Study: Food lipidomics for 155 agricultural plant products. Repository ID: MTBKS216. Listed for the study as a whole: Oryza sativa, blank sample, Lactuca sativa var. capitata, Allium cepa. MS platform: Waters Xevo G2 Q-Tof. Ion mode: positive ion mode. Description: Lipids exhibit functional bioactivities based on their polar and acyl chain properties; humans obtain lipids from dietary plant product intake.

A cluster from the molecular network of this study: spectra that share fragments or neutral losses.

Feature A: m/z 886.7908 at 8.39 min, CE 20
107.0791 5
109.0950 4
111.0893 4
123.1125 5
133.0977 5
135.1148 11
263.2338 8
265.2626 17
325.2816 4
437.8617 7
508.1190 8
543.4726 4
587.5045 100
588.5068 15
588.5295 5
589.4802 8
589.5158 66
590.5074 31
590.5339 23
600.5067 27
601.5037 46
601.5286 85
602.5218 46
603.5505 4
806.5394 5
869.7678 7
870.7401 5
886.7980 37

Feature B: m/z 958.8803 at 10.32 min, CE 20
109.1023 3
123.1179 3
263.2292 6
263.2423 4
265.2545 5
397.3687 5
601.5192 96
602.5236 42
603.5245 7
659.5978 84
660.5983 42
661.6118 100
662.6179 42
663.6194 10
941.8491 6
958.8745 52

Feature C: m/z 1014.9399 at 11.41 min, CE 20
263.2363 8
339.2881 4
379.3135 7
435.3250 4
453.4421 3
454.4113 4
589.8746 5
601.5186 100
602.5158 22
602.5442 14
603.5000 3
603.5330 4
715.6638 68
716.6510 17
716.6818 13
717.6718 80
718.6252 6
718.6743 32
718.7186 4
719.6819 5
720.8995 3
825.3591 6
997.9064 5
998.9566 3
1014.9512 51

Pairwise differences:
B to C: +56.0596, +C4H8
A to B: +72.0895, +C5H12

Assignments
B: Level 3: TG 58:3 | C61H112O6 | [M+NH4]+. Only the total of carbons and double bonds is known.
C: Composition C65H124NO6+; not identified further. Likely class: Glycerolipids.
A: Fragments: 869.7678 C56H101O6+, 590.5339 C34H72NO6+, 589.5158 C38H69O4+, 589.4802 C37H65O5+, 588.5295 C38H70NO3+, 587.5045 C38H67O4+. Composition C56H104NO6+; not identified further. Likely class: Glycerolipids.
